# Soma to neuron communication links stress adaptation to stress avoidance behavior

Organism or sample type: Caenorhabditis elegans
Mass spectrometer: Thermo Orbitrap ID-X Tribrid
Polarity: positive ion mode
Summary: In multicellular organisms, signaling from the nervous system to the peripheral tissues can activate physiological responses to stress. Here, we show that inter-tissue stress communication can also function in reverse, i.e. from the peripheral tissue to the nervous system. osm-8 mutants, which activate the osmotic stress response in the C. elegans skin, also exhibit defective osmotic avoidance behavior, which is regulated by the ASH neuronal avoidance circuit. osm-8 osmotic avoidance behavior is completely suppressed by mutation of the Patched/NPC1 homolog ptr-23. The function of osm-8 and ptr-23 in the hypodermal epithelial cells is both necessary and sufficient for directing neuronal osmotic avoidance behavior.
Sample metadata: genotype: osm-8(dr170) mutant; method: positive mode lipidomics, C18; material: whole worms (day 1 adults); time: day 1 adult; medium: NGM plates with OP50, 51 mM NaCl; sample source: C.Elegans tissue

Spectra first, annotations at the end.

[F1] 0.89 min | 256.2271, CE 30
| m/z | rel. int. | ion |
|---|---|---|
| 62.0601 | 18 | C2H8NO+ |
| 69.0700 | 21 | C5H9+ |
| 83.0857 | 10 | C6H11+ |
| 92.0430 | 10 |  |
| 102.0913 | 71 | C5H12NO+ |
| 109.1008 | 15 | C8H13+ |
| 111.0439 | 13 | C6H7O2+ |
| 111.0806 | 14 | C7H11O+ |
| 123.1170 | 35 | C9H15+ |
| 124.0758 | 13 | C7H10NO+ |
| 180.1372 | 13 |  |
| 180.1758 | 20 |  |
| 198.1496 | 19 | C11H20NO2+ loss of C4H10 |
| 220.2084 | 12 |  |
| 238.1824 | 32 |  |
| 238.2174 | 51 |  |
| 256.2271 | 100 | C15H30NO2+ precursor |
[F2] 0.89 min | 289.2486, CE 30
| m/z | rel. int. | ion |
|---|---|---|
| 96.1261 | 20 |  |
| 167.1070 | 23 |  |
| 185.1160 | 27 |  |
| 195.1860 | 61 | C12H23N2+ loss of C3H10O3 |
| 213.1964 | 64 | C12H25N2O+ loss of C3H8O2 |
| 253.2274 | 33 | C15H29N2O+ loss of 2 H2O |
| 271.2380 | 41 | C15H31N2O2+ loss of H2O |
| 289.2495 | 100 | C15H33N2O3+ precursor |
[F3] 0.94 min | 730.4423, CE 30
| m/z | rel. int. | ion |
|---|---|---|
| 77.0175 | 4 |  |
| 83.8661 | 4 |  |
| 158.0657 | 4 |  |
| 184.0732 | 54 | C5H15NO4P+ |
| 184.1694 | 100 | C11H22NO+ |
| 218.9250 | 4 |  |
| 259.2055 | 3 |  |
| 308.7888 | 4 |  |
| 316.2380 | 71 |  |
| 317.2431 | 4 |  |
| 367.9153 | 5 |  |
| 437.1946 | 7 |  |
[F4] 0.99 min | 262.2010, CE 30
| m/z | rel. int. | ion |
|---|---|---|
| 57.0699 | 18 | C4H9+ |
| 59.0490 | 34 | C3H7O+ |
| 84.0807 | 91 | C5H10N+ |
| 101.0959 | 18 | C6H13O+ |
| 162.1120 | 100 | C7H16NO3+ |
| 169.0847 | 16 |  |
[F5] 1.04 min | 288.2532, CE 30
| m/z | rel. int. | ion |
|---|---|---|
| 62.0046 | 29 |  |
| 83.0489 | 32 | C5H7O+ |
| 88.0756 | 61 |  |
| 106.0861 | 100 |  |
| 111.0813 | 31 | C7H11O+ |
| 113.0960 | 58 | C7H13O+ |
| 118.1225 | 92 |  |
| 153.1286 | 63 |  |
| 288.2531 | 33 | C16H34NO3+ precursor |
[F6] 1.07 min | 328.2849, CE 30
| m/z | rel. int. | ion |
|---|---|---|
| 98.9842 | 10 |  |
| 123.1168 | 11 | C9H15+ |
| 124.9138 | 7 |  |
| 234.2228 | 9 |  |
| 310.2737 | 17 | C19H36NO2+ loss of H2O |
| 328.2852 | 100 | C19H38NO3+ precursor |
[F7] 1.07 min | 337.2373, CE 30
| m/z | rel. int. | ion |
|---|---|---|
| 55.9798 | 55 |  |
| 60.9099 | 51 |  |
| 102.1294 | 65 |  |
| 123.0804 | 92 | C8H11O+ |
| 123.1159 | 100 | C9H15+ |
| 135.1163 | 70 | C10H15+ |
| 153.1267 | 64 | C10H17O+ |
| 202.1071 | 78 |  |
[F8] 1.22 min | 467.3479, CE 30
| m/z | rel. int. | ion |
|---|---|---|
| 55.0180 | 8 | C3H3O+ |
| 64.0648 | 3 |  |
| 81.0699 | 7 | C6H9+ |
| 84.0279 | 4 |  |
| 84.0807 | 11 | C5H10N+ |
| 85.0266 | 4 |  |
| 90.0198 | 4 |  |
| 166.1587 | 35 | C11H20N+ |
| 184.1483 | 4 |  |
| 184.1695 | 82 | C11H22NO+ |
| 184.1906 | 4 |  |
| 225.1121 | 12 | C12H17O4+ |
| 285.1805 | 20 | C14H25N2O4+ |
| 385.2699 | 100 | C20H37N2O5+ loss of C6H10 |
| 385.3323 | 5 |  |
| 386.2728 | 9 |  |
| 467.3493 | 58 | C26H47N2O5+ precursor |
[F9] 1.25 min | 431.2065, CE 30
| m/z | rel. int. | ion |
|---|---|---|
| 69.0334 | 4 |  |
| 107.0852 | 3 |  |
| 111.0438 | 2 |  |
| 119.0855 | 100 | C9H11+ |
| 129.0545 | 5 | C6H9O3+ |
| 133.0645 | 3 |  |
| 135.0803 | 41 | C9H11O+ |
| 147.0652 | 4 | C6H11O4+ |
| 281.1383 | 3 |  |
[F10] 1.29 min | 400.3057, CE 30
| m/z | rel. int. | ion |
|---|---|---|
| 88.1120 | 100 | C5H14N+ |
| 102.1279 | 60 | C6H16N+ |
| 121.9401 | 31 |  |
| 197.8824 | 35 |  |
| 394.7377 | 32 |  |
[F11] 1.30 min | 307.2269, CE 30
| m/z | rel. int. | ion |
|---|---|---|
| 59.0493 | 24 | C3H7O+ |
| 123.1165 | 14 | C9H15+ |
| 152.1668 | 10 |  |
| 219.1382 | 100 | C14H19O2+ loss of C5H12O |
| 244.1159 | 12 |  |
| 260.3257 | 10 |  |
| 289.2156 | 73 | C19H29O2+ loss of H2O |
[F12] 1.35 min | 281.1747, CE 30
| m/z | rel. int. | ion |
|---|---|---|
| 57.0335 | 15 | C3H5O+ |
| 69.0335 | 18 | C4H5O+ |
| 69.0699 | 13 | C5H9+ |
| 73.9536 | 11 |  |
| 81.0900 | 12 |  |
| 83.0493 | 12 | C5H7O+ |
| 104.9921 | 71 |  |
| 107.0855 | 26 | C8H11+ |
| 109.1005 | 13 | C8H13+ |
| 111.0805 | 15 | C7H11O+ |
| 113.0596 | 16 | C6H9O2+ |
| 123.0800 | 14 | C8H11O+ |
| 123.1172 | 18 | C9H15+ |
| 133.0650 | 43 | C9H9O+ |
| 135.0805 | 100 | C9H11O+ |
| 135.1160 | 15 | C10H15+ |
| 139.1125 | 11 | C9H15O+ |
| 193.1205 | 12 |  |
| 233.8076 | 11 |  |
| 281.1724 | 14 | C16H25O4+ precursor |
[F13] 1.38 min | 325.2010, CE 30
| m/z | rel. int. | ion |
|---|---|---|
| 99.0802 | 43 | C6H11O+ |
| 109.0647 | 49 | C7H9O+ |
| 109.1006 | 100 | C8H13+ |
| 121.1013 | 72 | C9H13+ |
| 123.0807 | 50 | C8H11O+ |
| 123.1164 | 92 | C9H15+ |
| 135.1170 | 55 | C10H15+ |
| 137.1324 | 86 | C10H17+ |
| 153.1255 | 54 |  |
| 169.0852 | 53 | C9H13O3+ |
| 307.2626 | 61 |  |
[F14] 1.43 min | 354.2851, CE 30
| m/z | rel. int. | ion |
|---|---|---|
| 58.9824 | 4 |  |
| 59.0492 | 9 | C3H7O+ |
| 83.0861 | 4 | C6H11+ |
| 87.0441 | 9 | C4H7O2+ |
| 90.1124 | 4 |  |
| 99.1073 | 3 |  |
| 101.0965 | 5 | C6H13O+ |
| 103.0752 | 100 | C5H11O2+ |
| 111.1220 | 4 |  |
| 119.0704 | 8 | C5H11O3+ |
| 163.1326 | 8 | C8H19O3+ |
| 174.1593 | 4 |  |
| 195.0268 | 4 |  |
| 219.1476 | 4 |  |
| 312.7155 | 4 |  |
[F15] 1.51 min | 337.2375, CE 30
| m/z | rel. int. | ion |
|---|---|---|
| 91.1129 | 26 |  |
| 93.0859 | 31 |  |
| 97.0653 | 43 | C6H9O+ |
| 109.0650 | 28 | C7H9O+ |
| 109.1008 | 33 | C8H13+ |
| 149.0232 | 100 | C8H5O3+ |
[F16] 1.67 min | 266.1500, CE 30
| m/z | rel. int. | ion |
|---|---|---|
| 57.0697 | 13 | C4H9+ |
| 81.0699 | 28 | C6H9+ |
| 84.0444 | 42 | C4H6NO+ |
| 109.0659 | 5 |  |
| 123.0797 | 6 | C8H11O+ |
| 127.0502 | 85 | C5H7N2O2+ |
| 130.0244 | 30 | C3H4N3O3+ |
| 170.0552 | 11 | C6H8N3O3+ loss of C7H12 |
| 210.0872 | 100 | C9H12N3O3+ loss of C4H8 |
| 210.1103 | 8 |  |
[F17] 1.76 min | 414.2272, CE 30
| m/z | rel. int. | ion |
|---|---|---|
| 88.1120 | 11 |  |
| 102.1282 | 5 |  |
| 113.0962 | 4 | C7H13O+ |
| 119.0854 | 100 | C9H11+ |
| 129.0549 | 5 | C6H9O3+ |
| 135.0812 | 8 | C9H11O+ |
| 379.7228 | 4 |  |
| 412.3688 | 4 |  |
[F18] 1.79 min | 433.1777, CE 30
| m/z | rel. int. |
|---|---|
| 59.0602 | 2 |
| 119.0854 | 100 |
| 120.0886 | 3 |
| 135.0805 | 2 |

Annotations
F1 (256.2271): The ion is C15H30NO2+. (p = 0.99)
F2 (289.2486): The ion is C15H33N2O3+. Another ion of the same compound would help confirm this.
F3 (730.4423): Formula only (level 4): ion C41H65NO8P+; adduct uncertain.
F4 (262.2010): Tentative composition C13H28NO4+. (p = 0.81)
F5 (288.2532): The ion is C16H34NO3+. (p = 0.93)
F6 (328.2849): The ion is C19H38NO3+. (p = 0.91)
F7 (337.2373): The ion is C20H33O4+. (p = 0.93)
F8 (467.3479): Formula only (level 4): ion C26H47N2O5+; adduct uncertain.
F9 (431.2065): Tentative composition C24H31O7+.
F10 (400.3057): The ion is C22H42NO5+.
Structure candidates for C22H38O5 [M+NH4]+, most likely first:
misoprostol, CCCCC(C)(O)CC=CC1C(O)CC(=O)C1CCCCCCC(=O)OC 0.26
not listed 0.74
F11 (307.2269): C19H31O3+; most likely C19H30O3 as [M+H]+. No structure assigned. (p = 0.88)
F12 (281.1747): The ion is C16H25O4+.
F13 (325.2010): The ion is C18H29O5+.
F14 (354.2851): C17H40NO6+; most likely C17H36O6 as [M+NH4]+. No structure assigned. Class: Organooxygen compounds. (p = 0.91).
Structure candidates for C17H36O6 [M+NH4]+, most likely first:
CCCCOCCOCCOCOCCOCCOCCCC 0.42
not listed 0.58
F15 (337.2375): The ion is C20H33O4+.
F16 (266.1500): C13H20N3O3+; most likely C13H19N3O3 as [M+H]+. No structure assigned. (p = 0.78).
Structure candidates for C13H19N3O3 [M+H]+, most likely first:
C=CCn1c(=O)n(CC=C)c(=O)n(C(C)(C)C)c1=O (in silico) 0.10
1-butyl-3,5-bis(prop-2-enyl)-1,3,5-triazinane-2,4,6-trione, C=CCn1c(=O)n(CC=C)c(=O)n(CCCC)c1=O 0.04
not listed 0.86
F17 (414.2272): The ion is C24H32NO5+.
F18 (433.1777): Not annotated.
